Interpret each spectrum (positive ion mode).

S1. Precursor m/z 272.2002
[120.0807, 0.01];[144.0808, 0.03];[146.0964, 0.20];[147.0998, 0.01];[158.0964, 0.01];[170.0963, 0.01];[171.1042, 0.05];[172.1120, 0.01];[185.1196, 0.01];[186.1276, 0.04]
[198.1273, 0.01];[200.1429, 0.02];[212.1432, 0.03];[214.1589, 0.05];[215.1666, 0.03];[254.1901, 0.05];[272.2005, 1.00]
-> Likely formula C18H25NO ([M+H]+, ion C18H26NO+). tR 2.4 min.
Peak assignments: m/z 120.0807 C8H10N+; m/z 144.0808 C10H10N+; m/z 146.0964 C10H12N+; m/z 158.0964 C11H12N+; m/z 171.1042 C12H13N+•; m/z 172.1120 C12H14N+; m/z 186.1276 C13H16N+; m/z 198.1273 C14H16N+; m/z 200.1429 C14H18N+; m/z 212.1432 C15H18N+; m/z 214.1589 C15H20N+; m/z 215.1666 C15H21N+•; m/z 254.1901 C18H24N+; m/z 272.2005 C18H26NO+ (precursor)

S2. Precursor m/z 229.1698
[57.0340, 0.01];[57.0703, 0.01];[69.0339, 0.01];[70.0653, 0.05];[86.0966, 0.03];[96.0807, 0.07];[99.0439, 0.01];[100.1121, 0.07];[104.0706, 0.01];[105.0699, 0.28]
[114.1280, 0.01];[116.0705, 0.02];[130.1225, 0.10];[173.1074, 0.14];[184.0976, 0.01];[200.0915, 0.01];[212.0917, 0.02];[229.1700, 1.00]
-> The ion is C15H21N2+. tR 2.4 min.
Possible structures for C15H21N2 [M]+ (probability): 1-butyl-3-(2-phenylethyl)imidazol-1-ium, CCCC[n+]1ccn(CCc2ccccc2)c1: 35%; not listed: 65%
Peak assignments: m/z 70.0653 C4H8N+; m/z 86.0966 C5H12N+; m/z 96.0807 C6H10N+; m/z 100.1121 C6H14N+; m/z 105.0699 C8H9+; m/z 173.1074 C11H13N2+; m/z 229.1700 C15H21N2+ (precursor)

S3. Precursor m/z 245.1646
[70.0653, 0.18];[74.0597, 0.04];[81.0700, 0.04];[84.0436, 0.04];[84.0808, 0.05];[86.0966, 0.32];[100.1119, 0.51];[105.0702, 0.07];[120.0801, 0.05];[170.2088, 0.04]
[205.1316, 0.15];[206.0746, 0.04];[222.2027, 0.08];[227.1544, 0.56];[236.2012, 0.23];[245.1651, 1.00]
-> Ion formula probably C15H21N2O+. tR 2.5 min.
Peak assignments: m/z 70.0653 C4H8N+; m/z 74.0597 C3H8NO+; m/z 81.0700 C6H9+; m/z 84.0436 C4H6NO+; m/z 84.0808 C5H10N+; m/z 86.0966 C5H12N+; m/z 100.1119 C6H14N+; m/z 105.0702 C8H9+; m/z 120.0801 C8H10N+; m/z 227.1544 C15H19N2+; m/z 245.1651 C15H21N2O+ (precursor)

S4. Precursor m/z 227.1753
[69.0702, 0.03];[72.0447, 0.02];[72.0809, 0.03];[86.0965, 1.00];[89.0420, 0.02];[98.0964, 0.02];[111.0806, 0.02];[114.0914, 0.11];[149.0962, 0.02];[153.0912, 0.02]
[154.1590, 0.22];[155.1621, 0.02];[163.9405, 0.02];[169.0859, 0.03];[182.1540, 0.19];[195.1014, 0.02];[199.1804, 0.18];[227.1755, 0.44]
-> The ion is C12H23N2O2+. Likely class: Carboxylic acids and derivatives. tR 2.5 min.
Peak assignments: m/z 86.0965 C5H12N+; m/z 114.0914 C6H12NO+; m/z 154.1590 C10H20N+; m/z 182.1540 C11H20NO+; m/z 199.1804 C11H23N2O+; m/z 227.1755 C12H23N2O2+ (precursor)

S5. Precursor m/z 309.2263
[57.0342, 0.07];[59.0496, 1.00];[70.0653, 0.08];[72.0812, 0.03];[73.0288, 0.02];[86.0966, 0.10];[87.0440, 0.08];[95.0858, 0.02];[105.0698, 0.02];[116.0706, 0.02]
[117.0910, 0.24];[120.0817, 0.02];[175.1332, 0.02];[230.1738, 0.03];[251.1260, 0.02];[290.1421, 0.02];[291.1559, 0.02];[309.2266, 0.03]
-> Likely formula C15H32O6 ([M+H]+, ion C15H33O6+). tR 2.5 min.
Possible structures for C15H32O6 [M+H]+ (probability): PPG (5), CC(O)COC(C)COC(C)COC(C)COC(C)CO: 28%; CC(O)COCC(C)OC(C)COCC(C)OC(C)CO: 8%; CC(O)COC(C)COCC(C)OCC(C)OCC(C)O: 4%; OCCCOCCCOCCCOCCCOCCCO: 3%; not listed: 57%
Peak assignments: m/z 57.0342 C3H5O+; m/z 59.0496 C3H7O+; m/z 87.0440 C4H7O2+; m/z 117.0910 C6H13O2+; m/z 309.2266 C15H33O6+ (precursor)

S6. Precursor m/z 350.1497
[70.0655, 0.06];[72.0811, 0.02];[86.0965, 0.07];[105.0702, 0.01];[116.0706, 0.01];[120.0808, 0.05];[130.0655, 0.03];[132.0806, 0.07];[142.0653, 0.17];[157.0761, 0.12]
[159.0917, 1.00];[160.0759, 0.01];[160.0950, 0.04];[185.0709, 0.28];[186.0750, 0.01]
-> C20H20N3O3+ fits the precursor and fragments; [M+H]+ of C20H19N3O3. Structure not assigned. tR 2.5 min.
Peak assignments: m/z 70.0655 C4H8N+; m/z 86.0965 C5H12N+; m/z 120.0808 C8H10N+; m/z 132.0806 C9H10N+; m/z 142.0653 C10H8N+; m/z 157.0761 C10H9N2+; m/z 159.0917 C10H11N2+; m/z 185.0709 C11H9N2O+

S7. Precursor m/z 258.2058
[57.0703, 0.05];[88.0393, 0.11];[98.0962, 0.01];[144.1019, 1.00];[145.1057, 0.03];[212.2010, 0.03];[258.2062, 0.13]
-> Likely formula C14H27NO3 ([M+H]+, ion C14H28NO3+). Likely class: Carboxylic acids and derivatives. tR 2.5 min.
Peak assignments: m/z 57.0703 C4H9+; m/z 88.0393 C3H6NO2+; m/z 144.1019 C7H14NO2+; m/z 258.2062 C14H28NO3+ (precursor)

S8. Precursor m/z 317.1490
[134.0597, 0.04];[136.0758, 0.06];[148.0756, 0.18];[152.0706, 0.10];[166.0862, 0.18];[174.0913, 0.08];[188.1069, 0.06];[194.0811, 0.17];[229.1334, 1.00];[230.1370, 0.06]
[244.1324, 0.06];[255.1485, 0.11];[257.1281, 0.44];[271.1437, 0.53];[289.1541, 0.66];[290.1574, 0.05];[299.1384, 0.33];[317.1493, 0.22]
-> Likely formula C17H20N2O4 ([M+H]+, ion C17H21N2O4+). Likely class: Tetrapyrroles and derivatives. tR 2.5 min.
Possible structures for C17H20N2O4 [M+H]+ (probability): CCC1=C(C)C(=O)NC1=Cc1[nH]c(C=O)c(CCC(=O)O)c1C (in silico): 11%; CCC1=C(C)C(=Cc2[nH]c(C=O)c(CCC(=O)O)c2C)NC1=O (in silico): 5%; not listed: 84%
Peak assignments: m/z 134.0597 C8H8NO+; m/z 136.0758 C8H10NO+; m/z 148.0756 C9H10NO+; m/z 152.0706 C8H10NO2+; m/z 166.0862 C9H12NO2+; m/z 174.0913 C11H12NO+; m/z 188.1069 C12H14NO+; m/z 194.0811 C10H12NO3+; m/z 229.1334 C14H17N2O+; m/z 244.1324 C15H18NO2+; m/z 255.1485 C16H19N2O+; m/z 257.1281 C15H17N2O2+; m/z 271.1437 C16H19N2O2+; m/z 289.1541 C16H21N2O3+; m/z 299.1384 C17H19N2O3+; m/z 317.1493 C17H21N2O4+ (precursor)

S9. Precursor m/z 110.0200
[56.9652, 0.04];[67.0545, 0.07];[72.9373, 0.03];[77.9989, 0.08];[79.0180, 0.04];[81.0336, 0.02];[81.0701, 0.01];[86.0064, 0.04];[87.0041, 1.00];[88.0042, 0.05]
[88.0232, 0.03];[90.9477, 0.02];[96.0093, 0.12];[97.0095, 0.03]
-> Not annotated. tR 2.6 min.

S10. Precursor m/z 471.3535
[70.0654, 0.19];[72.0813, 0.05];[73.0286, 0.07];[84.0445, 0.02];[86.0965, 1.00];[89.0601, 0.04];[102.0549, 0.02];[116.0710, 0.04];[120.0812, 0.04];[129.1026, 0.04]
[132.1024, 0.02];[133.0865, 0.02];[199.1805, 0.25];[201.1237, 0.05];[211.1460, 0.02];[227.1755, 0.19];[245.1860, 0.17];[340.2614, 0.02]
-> The ion is C24H47N4O5+. tR 2.6 min.
Peak assignments: m/z 70.0654 C4H8N+; m/z 72.0813 C4H10N+; m/z 73.0286 C3H5O2+; m/z 86.0965 C5H12N+; m/z 120.0812 C8H10N+; m/z 199.1805 C11H23N2O+; m/z 201.1237 C9H17N2O3+; m/z 227.1755 C12H23N2O2+; m/z 245.1860 C12H25N2O3+

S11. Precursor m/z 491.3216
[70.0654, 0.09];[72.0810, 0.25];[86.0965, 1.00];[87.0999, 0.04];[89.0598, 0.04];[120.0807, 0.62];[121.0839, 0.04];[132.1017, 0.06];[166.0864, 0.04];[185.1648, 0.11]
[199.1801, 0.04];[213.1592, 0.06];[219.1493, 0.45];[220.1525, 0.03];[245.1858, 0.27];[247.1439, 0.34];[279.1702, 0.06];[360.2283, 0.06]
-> Likely formula C26H42N4O5 ([M+H]+, ion C26H43N4O5+). Likely class: Polypeptides. tR 2.6 min.
Peak assignments: m/z 70.0654 C4H8N+; m/z 72.0810 C4H10N+; m/z 86.0965 C5H12N+; m/z 120.0807 C8H10N+; m/z 132.1017 C6H14NO2+; m/z 166.0864 C9H12NO2+; m/z 185.1648 C10H21N2O+; m/z 199.1801 C11H23N2O+; m/z 213.1592 C11H21N2O2+; m/z 219.1493 C13H19N2O+; m/z 245.1858 C12H25N2O3+; m/z 247.1439 C14H19N2O2+; m/z 279.1702 C15H23N2O3+; m/z 360.2283 C20H30N3O3+

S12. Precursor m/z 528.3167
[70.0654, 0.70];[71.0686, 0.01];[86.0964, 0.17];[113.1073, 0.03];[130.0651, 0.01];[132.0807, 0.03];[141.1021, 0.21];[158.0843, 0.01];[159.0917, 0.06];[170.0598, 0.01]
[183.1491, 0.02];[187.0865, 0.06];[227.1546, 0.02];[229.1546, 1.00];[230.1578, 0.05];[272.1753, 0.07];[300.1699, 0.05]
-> Likely formula C28H41N5O5 ([M+H]+, ion C28H42N5O5+). tR 2.6 min.
Peak assignments: m/z 70.0654 C4H8N+; m/z 86.0964 C5H12N+; m/z 141.1021 C7H13N2O+; m/z 159.0917 C10H11N2+; m/z 187.0865 C11H11N2O+; m/z 229.1546 C11H21N2O3+; m/z 272.1753 C16H22N3O+; m/z 300.1699 C17H22N3O2+

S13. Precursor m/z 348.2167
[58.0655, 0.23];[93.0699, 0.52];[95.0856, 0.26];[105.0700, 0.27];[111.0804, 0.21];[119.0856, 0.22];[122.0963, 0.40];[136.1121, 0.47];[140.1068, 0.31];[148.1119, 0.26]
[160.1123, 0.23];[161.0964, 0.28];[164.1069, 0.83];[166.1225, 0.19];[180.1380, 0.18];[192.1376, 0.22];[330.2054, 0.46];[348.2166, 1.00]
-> The ion is C20H30NO4+. tR 2.7 min.
Peak assignments: m/z 58.0655 C3H8N+; m/z 93.0699 C7H9+; m/z 95.0856 C7H11+; m/z 105.0700 C8H9+; m/z 111.0804 C7H11O+; m/z 119.0856 C9H11+; m/z 122.0963 C8H12N+; m/z 136.1121 C9H14N+; m/z 140.1068 C8H14NO+; m/z 148.1119 C10H14N+; m/z 160.1123 C11H14N+; m/z 161.0964 C11H13O+; m/z 164.1069 C10H14NO+; m/z 166.1225 C10H16NO+; m/z 180.1380 C11H18NO+; m/z 192.1376 C12H18NO+; m/z 330.2054 C20H28NO3+; m/z 348.2166 C20H30NO4+ (precursor)

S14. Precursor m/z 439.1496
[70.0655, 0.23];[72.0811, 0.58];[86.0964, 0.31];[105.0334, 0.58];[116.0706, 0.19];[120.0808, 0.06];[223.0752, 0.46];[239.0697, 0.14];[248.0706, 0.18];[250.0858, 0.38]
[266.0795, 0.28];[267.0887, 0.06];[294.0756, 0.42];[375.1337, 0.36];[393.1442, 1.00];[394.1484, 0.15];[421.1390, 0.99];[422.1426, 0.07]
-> Likely formula C23H22N2O7 ([M+H]+, ion C23H23N2O7+). tR 2.7 min.
Peak assignments: m/z 70.0655 C4H8N+; m/z 72.0811 C4H10N+; m/z 86.0964 C5H12N+; m/z 105.0334 C7H5O+; m/z 116.0706 C5H10NO2+; m/z 120.0808 C8H10N+; m/z 223.0752 C15H11O2+; m/z 239.0697 C15H11O3+; m/z 248.0706 C16H10NO2+; m/z 250.0858 C16H12NO2+; m/z 266.0795 C13H14O6+•; m/z 294.0756 C17H12NO4+; m/z 375.1337 C22H19N2O4+; m/z 393.1442 C22H21N2O5+; m/z 421.1390 C23H21N2O6+

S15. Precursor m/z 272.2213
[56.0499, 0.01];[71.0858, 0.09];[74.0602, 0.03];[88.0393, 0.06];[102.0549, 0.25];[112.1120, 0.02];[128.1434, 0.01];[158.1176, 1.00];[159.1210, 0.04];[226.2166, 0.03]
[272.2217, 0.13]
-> Likely formula C15H29NO3 ([M+H]+, ion C15H30NO3+). tR 2.7 min.
Peak assignments: m/z 71.0858 C5H11+; m/z 88.0393 C3H6NO2+; m/z 102.0549 C4H8NO2+; m/z 158.1176 C8H16NO2+; m/z 272.2217 C15H30NO3+ (precursor)

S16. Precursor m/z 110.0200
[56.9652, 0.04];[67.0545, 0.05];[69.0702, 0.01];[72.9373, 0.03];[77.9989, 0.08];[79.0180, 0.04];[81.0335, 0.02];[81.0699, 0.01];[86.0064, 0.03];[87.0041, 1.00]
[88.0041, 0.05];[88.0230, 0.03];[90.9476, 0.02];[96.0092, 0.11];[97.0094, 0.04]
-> Not annotated. tR 2.8 min.

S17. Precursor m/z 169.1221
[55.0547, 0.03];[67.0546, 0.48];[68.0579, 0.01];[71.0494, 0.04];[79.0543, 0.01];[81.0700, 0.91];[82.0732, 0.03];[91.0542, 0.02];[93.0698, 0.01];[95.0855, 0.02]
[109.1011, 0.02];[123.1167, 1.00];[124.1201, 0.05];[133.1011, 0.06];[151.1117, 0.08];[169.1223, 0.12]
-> The ion is C10H17O2+. tR 2.8 min.
Peak assignments: m/z 67.0546 C5H7+; m/z 81.0700 C6H9+; m/z 123.1167 C9H15+; m/z 133.1011 C10H13+; m/z 151.1117 C10H15O+; m/z 169.1223 C10H17O2+ (precursor)

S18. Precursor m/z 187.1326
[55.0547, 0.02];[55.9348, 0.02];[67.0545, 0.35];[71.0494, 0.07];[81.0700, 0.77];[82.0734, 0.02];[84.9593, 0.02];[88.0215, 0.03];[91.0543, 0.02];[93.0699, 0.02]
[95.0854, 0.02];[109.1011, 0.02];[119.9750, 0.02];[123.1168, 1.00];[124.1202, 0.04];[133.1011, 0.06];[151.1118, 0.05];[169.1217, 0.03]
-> Likely formula C10H18O3 ([M+H]+, ion C10H19O3+). tR 2.8 min.
Peak assignments: m/z 67.0545 C5H7+; m/z 71.0494 C4H7O+; m/z 81.0700 C6H9+; m/z 123.1168 C9H15+; m/z 133.1011 C10H13+; m/z 151.1118 C10H15O+

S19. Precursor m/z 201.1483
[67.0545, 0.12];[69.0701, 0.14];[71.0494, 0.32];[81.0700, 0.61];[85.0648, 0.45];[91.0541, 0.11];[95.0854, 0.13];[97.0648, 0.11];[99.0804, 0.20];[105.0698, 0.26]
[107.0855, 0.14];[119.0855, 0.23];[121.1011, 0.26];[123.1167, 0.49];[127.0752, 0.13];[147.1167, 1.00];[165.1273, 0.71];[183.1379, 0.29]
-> The ion is C11H21O3+. tR 2.8 min.
Peak assignments: m/z 67.0545 C5H7+; m/z 69.0701 C5H9+; m/z 71.0494 C4H7O+; m/z 81.0700 C6H9+; m/z 85.0648 C5H9O+; m/z 91.0541 C7H7+; m/z 95.0854 C7H11+; m/z 97.0648 C6H9O+; m/z 99.0804 C6H11O+; m/z 105.0698 C8H9+; m/z 107.0855 C8H11+; m/z 119.0855 C9H11+; m/z 121.1011 C9H13+; m/z 123.1167 C9H15+; m/z 127.0752 C7H11O2+; m/z 147.1167 C11H15+; m/z 165.1273 C11H17O+; m/z 183.1379 C11H19O2+

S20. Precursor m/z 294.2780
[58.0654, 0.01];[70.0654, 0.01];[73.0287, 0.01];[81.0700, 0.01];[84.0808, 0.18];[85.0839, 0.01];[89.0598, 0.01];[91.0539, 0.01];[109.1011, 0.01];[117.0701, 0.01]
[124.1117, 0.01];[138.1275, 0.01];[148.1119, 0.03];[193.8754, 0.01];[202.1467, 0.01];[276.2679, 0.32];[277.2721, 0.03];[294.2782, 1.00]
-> Likely formula C19H35NO ([M+H]+, ion C19H36NO+). tR 2.8 min.
Possible structures for C19H35NO [M+H]+ (probability): 1,1-dicyclohexyl-3-pyrrolidin-1-ylpropan-1-ol, OC(CCN1CCCC1)(C1CCCCC1)C1CCCCC1: 13%; CCC(O)C(C)CCC(C)C=C1CC(C)C2CCCN2C1: 5%; CCCCC(C=C1CN2CCCC2C(C)(O)C1)CCCC: 5%; CCCC(C)CCC(C)C=C1CN2CCCC2C(C)(O)C1 (in silico): 3%; not listed: 74%
Peak assignments: m/z 84.0808 C5H10N+; m/z 148.1119 C10H14N+; m/z 276.2679 C19H34N+; m/z 294.2782 C19H36NO+ (precursor)

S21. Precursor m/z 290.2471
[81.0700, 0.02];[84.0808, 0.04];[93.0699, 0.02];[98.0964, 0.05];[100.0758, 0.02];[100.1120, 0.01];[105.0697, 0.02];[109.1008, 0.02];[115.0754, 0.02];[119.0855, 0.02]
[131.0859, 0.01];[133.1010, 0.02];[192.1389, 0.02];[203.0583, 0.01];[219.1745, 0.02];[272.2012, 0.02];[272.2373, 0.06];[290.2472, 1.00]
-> The ion is C19H32NO+. tR 2.8 min.
Possible structures for C19H31NO [M+H]+ (probability): CC12CCC3C(CC=C4CC(O)CCC43C)C1CCCN2: 9%; CC12CCC3C(CCC4CC(=N)CCC43C)C1CCC2O: 6%; CC12CCC(O)CC1CCC1C2CCC2(C)C1CC1NC12: 4%; not listed: 81%
Peak assignments: m/z 81.0700 C6H9+; m/z 84.0808 C5H10N+; m/z 93.0699 C7H9+; m/z 98.0964 C6H12N+; m/z 100.0758 C5H10NO+; m/z 100.1120 C6H14N+; m/z 105.0697 C8H9+; m/z 109.1008 C8H13+; m/z 119.0855 C9H11+; m/z 131.0859 C10H11+; m/z 133.1010 C10H13+; m/z 192.1389 C12H18NO+; m/z 219.1745 C15H23O+; m/z 272.2373 C19H30N+; m/z 290.2472 C19H32NO+ (precursor)

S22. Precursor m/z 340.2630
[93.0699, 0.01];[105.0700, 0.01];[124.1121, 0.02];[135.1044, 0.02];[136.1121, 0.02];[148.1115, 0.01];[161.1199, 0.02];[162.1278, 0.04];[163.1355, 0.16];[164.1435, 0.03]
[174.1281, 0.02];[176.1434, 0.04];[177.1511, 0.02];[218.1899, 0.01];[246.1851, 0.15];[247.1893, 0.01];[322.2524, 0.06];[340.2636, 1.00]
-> Likely formula C23H33NO ([M+H]+, ion C23H34NO+). tR 2.9 min.
Peak assignments: m/z 93.0699 C7H9+; m/z 105.0700 C8H9+; m/z 124.1121 C8H14N+; m/z 135.1044 C9H13N+•; m/z 136.1121 C9H14N+; m/z 148.1115 C10H14N+; m/z 161.1199 C11H15N+•; m/z 162.1278 C11H16N+; m/z 163.1355 C11H17N+•; m/z 164.1435 C11H18N+; m/z 174.1281 C12H16N+; m/z 176.1434 C12H18N+; m/z 177.1511 C12H19N+•; m/z 218.1899 C15H24N+; m/z 246.1851 C16H24NO+; m/z 322.2524 C23H32N+; m/z 340.2636 C23H34NO+ (precursor)

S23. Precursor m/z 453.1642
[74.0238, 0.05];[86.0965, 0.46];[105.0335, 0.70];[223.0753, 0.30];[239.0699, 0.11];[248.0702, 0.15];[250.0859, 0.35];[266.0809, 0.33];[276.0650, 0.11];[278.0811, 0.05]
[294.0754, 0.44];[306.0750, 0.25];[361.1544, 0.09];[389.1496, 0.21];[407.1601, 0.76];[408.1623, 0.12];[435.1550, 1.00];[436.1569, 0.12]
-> Likely formula C24H24N2O7 ([M+H]+, ion C24H25N2O7+). tR 2.9 min.
Peak assignments: m/z 74.0238 C2H4NO2+; m/z 86.0965 C5H12N+; m/z 105.0335 C7H5O+; m/z 223.0753 C15H11O2+; m/z 239.0699 C15H11O3+; m/z 248.0702 C16H10NO2+; m/z 250.0859 C16H12NO2+; m/z 266.0809 C16H12NO3+; m/z 276.0650 C17H10NO3+; m/z 278.0811 C17H12NO3+; m/z 294.0754 C17H12NO4+; m/z 306.0750 C18H12NO4+; m/z 361.1544 C22H21N2O3+; m/z 389.1496 C23H21N2O4+; m/z 407.1601 C23H23N2O5+; m/z 435.1550 C24H23N2O6+

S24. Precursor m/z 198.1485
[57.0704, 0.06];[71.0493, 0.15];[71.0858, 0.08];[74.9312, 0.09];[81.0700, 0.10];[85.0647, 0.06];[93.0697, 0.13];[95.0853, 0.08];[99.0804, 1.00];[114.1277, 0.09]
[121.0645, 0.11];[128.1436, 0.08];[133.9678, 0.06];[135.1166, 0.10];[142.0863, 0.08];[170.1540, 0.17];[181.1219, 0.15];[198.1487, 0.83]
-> The ion is C11H20NO2+. tR 2.9 min.
Peak assignments: m/z 57.0704 C4H9+; m/z 71.0493 C4H7O+; m/z 71.0858 C5H11+; m/z 81.0700 C6H9+; m/z 85.0647 C5H9O+; m/z 93.0697 C7H9+; m/z 95.0853 C7H11+; m/z 99.0804 C6H11O+; m/z 114.1277 C7H16N+; m/z 121.0645 C8H9O+; m/z 128.1436 C8H18N+; m/z 135.1166 C10H15+; m/z 142.0863 C7H12NO2+; m/z 170.1540 C10H20NO+; m/z 181.1219 C11H17O2+; m/z 198.1487 C11H20NO2+ (precursor)

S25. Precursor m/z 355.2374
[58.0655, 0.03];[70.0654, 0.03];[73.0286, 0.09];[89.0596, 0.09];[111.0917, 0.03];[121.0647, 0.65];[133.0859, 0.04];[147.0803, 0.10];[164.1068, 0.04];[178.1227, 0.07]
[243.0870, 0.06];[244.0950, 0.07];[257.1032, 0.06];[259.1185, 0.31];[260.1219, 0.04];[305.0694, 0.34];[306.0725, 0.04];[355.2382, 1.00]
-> Likely formula C22H30N2O2 ([M+H]+, ion C22H31N2O2+). tR 2.9 min.
Peak assignments: m/z 58.0655 C3H8N+; m/z 70.0654 C4H8N+; m/z 73.0286 C3H5O2+; m/z 111.0917 C6H11N2+; m/z 121.0647 C8H9O+; m/z 147.0803 C10H11O+; m/z 164.1068 C10H14NO+; m/z 178.1227 C11H16NO+; m/z 355.2382 C22H31N2O2+ (precursor)

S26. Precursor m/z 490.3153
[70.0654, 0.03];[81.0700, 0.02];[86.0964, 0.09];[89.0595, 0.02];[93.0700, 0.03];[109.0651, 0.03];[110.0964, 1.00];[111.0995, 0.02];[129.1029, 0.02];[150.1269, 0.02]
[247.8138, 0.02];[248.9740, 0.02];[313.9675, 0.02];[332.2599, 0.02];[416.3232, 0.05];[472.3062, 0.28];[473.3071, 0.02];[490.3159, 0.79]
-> The ion is C28H44NO6+. tR 2.9 min.
Peak assignments: m/z 86.0964 C5H12N+; m/z 110.0964 C7H12N+; m/z 472.3062 C28H42NO5+; m/z 490.3159 C28H44NO6+ (precursor)

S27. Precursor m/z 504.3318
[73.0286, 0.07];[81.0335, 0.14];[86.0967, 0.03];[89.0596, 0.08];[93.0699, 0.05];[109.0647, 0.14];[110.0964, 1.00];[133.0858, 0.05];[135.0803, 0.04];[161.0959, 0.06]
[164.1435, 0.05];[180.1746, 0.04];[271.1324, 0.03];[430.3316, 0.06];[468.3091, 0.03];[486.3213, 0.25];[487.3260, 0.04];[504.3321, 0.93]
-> The ion is C29H46NO6+. tR 3.0 min.
Peak assignments: m/z 73.0286 C3H5O2+; m/z 81.0335 C5H5O+; m/z 93.0699 C7H9+; m/z 109.0647 C7H9O+; m/z 110.0964 C7H12N+; m/z 161.0959 C11H13O+; m/z 164.1435 C11H18N+; m/z 180.1746 C12H22N+; m/z 430.3316 C27H44NO3+; m/z 486.3213 C29H44NO5+; m/z 504.3321 C29H46NO6+ (precursor)

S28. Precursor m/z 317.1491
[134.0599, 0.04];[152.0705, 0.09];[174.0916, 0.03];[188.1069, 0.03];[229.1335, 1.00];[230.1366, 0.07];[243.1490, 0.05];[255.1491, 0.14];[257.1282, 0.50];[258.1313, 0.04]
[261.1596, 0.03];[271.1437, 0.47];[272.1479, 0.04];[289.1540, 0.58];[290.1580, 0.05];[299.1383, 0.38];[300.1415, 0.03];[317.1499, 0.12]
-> Likely formula C17H20N2O4 ([M+H]+, ion C17H21N2O4+). Likely class: Tetrapyrroles and derivatives. tR 3.0 min.
Possible structures for C17H20N2O4 [M+H]+ (probability): CCC1=C(C)C(=O)NC1=Cc1[nH]c(C=O)c(CCC(=O)O)c1C (in silico): 11%; CCC1=C(C)C(=Cc2[nH]c(C=O)c(CCC(=O)O)c2C)NC1=O (in silico): 5%; not listed: 84%
Peak assignments: m/z 152.0705 C8H10NO2+; m/z 229.1335 C14H17N2O+; m/z 243.1490 C15H19N2O+; m/z 255.1491 C16H19N2O+; m/z 257.1282 C15H17N2O2+; m/z 271.1437 C16H19N2O2+; m/z 289.1540 C16H21N2O3+; m/z 299.1383 C17H19N2O3+; m/z 317.1499 C17H21N2O4+ (precursor)

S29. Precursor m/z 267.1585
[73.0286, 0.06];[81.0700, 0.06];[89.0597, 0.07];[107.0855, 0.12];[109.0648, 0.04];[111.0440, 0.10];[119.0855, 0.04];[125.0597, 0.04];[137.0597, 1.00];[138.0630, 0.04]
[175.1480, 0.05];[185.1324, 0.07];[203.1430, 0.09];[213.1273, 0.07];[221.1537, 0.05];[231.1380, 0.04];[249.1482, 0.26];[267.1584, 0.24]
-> The ion is C15H23O4+. tR 3.0 min.
Peak assignments: m/z 73.0286 C3H5O2+; m/z 81.0700 C6H9+; m/z 107.0855 C8H11+; m/z 109.0648 C7H9O+; m/z 111.0440 C6H7O2+; m/z 125.0597 C7H9O2+; m/z 137.0597 C8H9O2+; m/z 175.1480 C13H19+; m/z 185.1324 C14H17+; m/z 203.1430 C14H19O+; m/z 213.1273 C15H17O+; m/z 221.1537 C14H21O2+; m/z 231.1380 C15H19O2+; m/z 249.1482 C15H21O3+; m/z 267.1584 C15H23O4+ (precursor)

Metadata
Source given for the study: environmental samples
Acquired on: Q Exactive
Preparation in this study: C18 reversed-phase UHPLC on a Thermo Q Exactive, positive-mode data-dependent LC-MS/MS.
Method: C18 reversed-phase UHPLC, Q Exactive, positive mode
Dataset: EMP 500 Metabolomics
Tags: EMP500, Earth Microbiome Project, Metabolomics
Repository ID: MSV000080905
